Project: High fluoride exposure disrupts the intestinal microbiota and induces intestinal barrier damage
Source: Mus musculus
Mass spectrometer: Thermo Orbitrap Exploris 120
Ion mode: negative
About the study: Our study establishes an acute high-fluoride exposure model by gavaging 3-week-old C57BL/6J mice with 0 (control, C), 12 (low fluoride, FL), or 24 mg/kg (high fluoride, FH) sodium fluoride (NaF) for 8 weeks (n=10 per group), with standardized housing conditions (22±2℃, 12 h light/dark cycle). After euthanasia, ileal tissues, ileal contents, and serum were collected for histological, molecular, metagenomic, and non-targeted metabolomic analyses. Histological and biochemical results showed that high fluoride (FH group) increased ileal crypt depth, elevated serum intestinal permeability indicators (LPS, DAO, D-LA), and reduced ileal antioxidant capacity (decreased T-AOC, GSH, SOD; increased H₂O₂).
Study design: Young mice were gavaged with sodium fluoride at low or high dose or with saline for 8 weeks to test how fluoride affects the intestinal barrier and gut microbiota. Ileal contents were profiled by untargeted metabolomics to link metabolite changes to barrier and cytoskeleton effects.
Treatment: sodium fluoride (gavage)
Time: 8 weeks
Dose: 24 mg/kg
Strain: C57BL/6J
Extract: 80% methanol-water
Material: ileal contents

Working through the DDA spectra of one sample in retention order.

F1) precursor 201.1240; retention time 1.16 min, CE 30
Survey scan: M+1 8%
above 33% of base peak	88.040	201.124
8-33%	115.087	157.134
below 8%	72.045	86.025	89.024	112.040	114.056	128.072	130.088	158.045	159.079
Composition C9H17N2O3-; not identified further. Class: Carboxylic acids and derivatives. Confidence 1.00.
Annotated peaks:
  88.040 = C3H6NO2- (loss of C6H11NO)
  89.024 = C3H5O3- (loss of C6H12N2)
  115.087 = C5H11N2O- (loss of C4H6O2)
  130.088 = C6H12NO2- (loss of C3H5NO)
  157.134 = C8H17N2O- (loss of CO2)
  201.124 = C9H17N2O3- (precursor)

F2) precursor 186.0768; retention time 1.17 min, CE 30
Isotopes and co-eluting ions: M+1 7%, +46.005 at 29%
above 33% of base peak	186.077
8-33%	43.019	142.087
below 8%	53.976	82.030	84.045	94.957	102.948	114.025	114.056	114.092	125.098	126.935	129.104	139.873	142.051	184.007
Composition C8H12NO4-; not identified further. Possibly formed in the source. Confidence 0.97.
Annotated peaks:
  43.019 = C2H3O- (loss of C6H9NO3)
  82.030 = C4H4NO- (loss of C4H8O3)
  84.045 = C4H6NO- (loss of C4H6O3)
  114.056 = C5H8NO2- (loss of C3H4O2)
  114.092 = C6H12NO- (loss of C2O3)
  142.051 = C6H8NO3- (loss of C2H4O)
  142.087 = C7H12NO2- (loss of CO2)
  186.077 = C8H12NO4- (precursor)

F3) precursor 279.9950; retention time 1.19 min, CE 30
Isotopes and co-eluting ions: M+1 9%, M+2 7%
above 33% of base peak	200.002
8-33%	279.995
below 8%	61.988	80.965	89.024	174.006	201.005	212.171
C8H10NO6S2-; most likely C8H11NO6S2 as [M-H]-. No structure assigned. Class: Benzene and substituted derivatives. Confidence 0.99.
Annotated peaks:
  89.024 = C3H5O3- (loss of C5H5NO3S2)
  200.002 = C7H6NO4S- (loss of CH4O2S)
  279.995 = C8H10NO6S2- (precursor)

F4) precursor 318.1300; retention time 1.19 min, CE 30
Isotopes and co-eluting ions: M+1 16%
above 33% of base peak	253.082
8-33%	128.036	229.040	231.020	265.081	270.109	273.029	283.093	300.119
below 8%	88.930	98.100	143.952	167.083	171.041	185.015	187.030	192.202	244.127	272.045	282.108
C12H20N3O7-; most likely C12H21N3O7 as [M-H]-. No structure assigned. Class: Polypeptides. Confidence 0.99.
Ranked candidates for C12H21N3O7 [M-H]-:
  0.35 Asp-Ser-Val, CC(C)C(NC(=O)C(CO)NC(=O)C(N)CC(=O)O)C(=O)O
  0.65 other
Annotated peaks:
  128.036 = C5H6NO3- (loss of C7H14N2O4)
  253.082 = C11H13N2O5- (loss of CH7NO2)
  270.109 = C11H16N3O5- (loss of CH4O2)
  283.093 = C12H15N2O6- (loss of H2O + NH3)
  300.119 = C12H18N3O6- (loss of H2O)

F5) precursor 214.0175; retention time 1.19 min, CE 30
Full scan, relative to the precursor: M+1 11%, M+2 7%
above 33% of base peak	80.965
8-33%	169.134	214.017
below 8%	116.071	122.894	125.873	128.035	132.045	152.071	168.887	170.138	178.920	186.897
C8H8NO4S-; most likely C8H9NO4S as [M-H]-. No structure assigned. Confidence 0.92.
Ranked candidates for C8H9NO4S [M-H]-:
  0.10 benzamidomethanesulfonic acid, O=C(NCS(=O)(=O)O)c1ccccc1
  0.90 other
Annotated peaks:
  80.965 = HO3S- (loss of C8H7NO)
  214.017 = C8H8NO4S- (precursor)

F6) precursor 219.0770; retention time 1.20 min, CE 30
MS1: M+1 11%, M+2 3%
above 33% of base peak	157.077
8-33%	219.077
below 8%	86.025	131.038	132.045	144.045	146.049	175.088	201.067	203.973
C11H11N2O3-; most likely C11H12N2O3 as [M-H]-. No structure assigned. Confidence 0.99.
Ranked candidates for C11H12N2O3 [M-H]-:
  0.30 O=C(O)C1CC2(O)c3ccccc3NC2N1
  0.20 Oxindolylalanine, NC(CC1C(=O)Nc2ccccc21)C(=O)O
  0.06 O=C(O)C1CC2c3ccccc3NOC2N1
  0.44 other
Annotated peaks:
  157.077 = C10H9N2- (loss of CH2O3)
  175.088 = C10H11N2O- (loss of CO2)
  201.067 = C11H9N2O2- (loss of H2O)
  219.077 = C11H11N2O3- (precursor)

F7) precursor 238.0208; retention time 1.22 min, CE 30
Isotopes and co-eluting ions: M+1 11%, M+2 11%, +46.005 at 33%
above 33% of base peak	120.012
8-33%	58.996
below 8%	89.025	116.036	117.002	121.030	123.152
C7H12NO4S2-; most likely C7H13NO4S2 as [M-H]-. No structure assigned. Class: Carboxylic acids and derivatives. Confidence 0.97.
Ranked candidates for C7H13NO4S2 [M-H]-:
  0.13 CSC(CC(=O)O)SCC(N)C(=O)O (in silico)
  0.06 NC(CSCSCCC(=O)O)C(=O)O (in silico)
  0.03 COC(=O)CCSSCC(N)C(=O)O (in silico)
  0.78 other
Annotated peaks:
  58.996 = C2H3S- (loss of C5H9NO4S)
  120.012 = C3H6NO2S- (loss of C4H6O2S)

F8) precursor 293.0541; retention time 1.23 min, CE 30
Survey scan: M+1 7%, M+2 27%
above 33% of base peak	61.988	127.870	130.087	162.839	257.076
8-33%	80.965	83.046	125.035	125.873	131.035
Composition C10H14ClN2O6-; not identified further. Class: Pyrimidine nucleosides. Confidence 1.00.
Annotated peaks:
  125.035 = C5H5N2O2- (loss of C5H9ClO4)
  130.087 = C6H12NO2- (loss of C4H2ClNO4)
  131.035 = C5H7O4- (loss of C5H7ClN2O2)
  257.076 = C10H13N2O6- (loss of HCl)

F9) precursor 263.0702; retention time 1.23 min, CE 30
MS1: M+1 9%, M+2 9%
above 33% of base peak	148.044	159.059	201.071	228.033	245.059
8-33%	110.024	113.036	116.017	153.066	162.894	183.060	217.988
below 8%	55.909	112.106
C9H15N2O5S-; most likely C9H16N2O5S as [M-H]-. No structure assigned. Class: Carboxylic acids and derivatives. Confidence 1.00.
Ranked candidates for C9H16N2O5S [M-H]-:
  0.48 Asp-Met, CSCCC(NC(=O)C(N)CC(=O)O)C(=O)O
  0.52 other
Annotated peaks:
  110.024 = C5H4NO2- (loss of C4H11NO3S)
  113.036 = C4H5N2O2- (loss of C5H10O3S)
  116.017 = C4H6NOS- (loss of C5H9NO4)
  148.044 = C5H10NO2S- (loss of C4H5NO3)
  153.066 = C7H9N2O2- (loss of C2H6O3S)
  159.059 = C6H11N2OS- (loss of C3H4O4)
  183.060 = C8H11N2OS- (loss of CH4O4)
  201.071 = C8H13N2O2S- (loss of CH2O3)
  228.033 = C9H10NO4S- (loss of H2O + NH3)
  245.059 = C9H13N2O4S- (loss of H2O)

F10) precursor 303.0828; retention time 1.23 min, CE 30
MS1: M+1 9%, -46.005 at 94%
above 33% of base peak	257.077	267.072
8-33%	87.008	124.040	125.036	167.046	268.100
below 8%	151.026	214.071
Composition C11H15N2O8-; not identified further. Class: Pyrimidine nucleosides. Confidence 0.99.
Annotated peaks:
  87.008 = C3H3O3-
  124.040 = C6H6NO2- (loss of C5H9NO6)
  125.036 = C5H5N2O2- (loss of C6H10O6)
  151.026 = C4H7O6- (loss of C7H8N2O2)
  167.046 = C7H7N2O3- (loss of C4H8O5)
  214.071 = C9H12NO5- (loss of C2H3NO3)
  257.077 = C10H13N2O6- (loss of CH2O2)

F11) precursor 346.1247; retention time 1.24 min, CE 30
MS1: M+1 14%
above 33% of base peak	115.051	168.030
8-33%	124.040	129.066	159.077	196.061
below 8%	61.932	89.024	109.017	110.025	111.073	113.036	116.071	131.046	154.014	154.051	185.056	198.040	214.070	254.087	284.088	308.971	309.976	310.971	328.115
C13H20N3O8-; most likely C13H21N3O8 as [M-H]-. No structure assigned. Confidence 0.96.
Ranked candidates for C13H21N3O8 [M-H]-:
  0.20 CC(=O)NC(C(=O)NC(CC(=O)O)C(=O)NC(C)C(=O)O)C(C)O (in silico)
  0.80 other
Annotated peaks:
  89.024 = C3H5O3-
  115.051 = C4H7N2O2-
  124.040 = C6H6NO2-
  129.066 = C5H9N2O2-
  131.046 = C4H7N2O3-
  154.014 = C6H4NO4- (loss of C7H16N2O4)
  154.051 = C7H8NO3- (loss of C6H12N2O5)
  159.077 = C6H11N2O3- (loss of C7H9NO5)
  168.030 = C7H6NO4- (loss of C6H14N2O4)
  196.061 = C9H10NO4- (loss of C4H10N2O4)

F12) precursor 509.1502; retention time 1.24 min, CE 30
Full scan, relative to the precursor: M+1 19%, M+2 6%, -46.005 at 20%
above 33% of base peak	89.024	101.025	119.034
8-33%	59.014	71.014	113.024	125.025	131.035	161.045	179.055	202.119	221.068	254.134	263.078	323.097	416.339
Composition C20H29O15-; not identified further. Confidence 1.00.
Annotated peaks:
  59.014 = C2H3O2-
  71.014 = C3H3O2-
  89.024 = C3H5O3-
  101.025 = C4H5O3-
  113.024 = C5H5O3-
  119.034 = C4H7O4-
  125.025 = C6H5O3-
  131.035 = C5H7O4-
  161.045 = C6H9O5-
  179.055 = C6H11O6-
  263.078 = C10H15O8-
  323.097 = C12H19O10- (loss of C8H10O5)
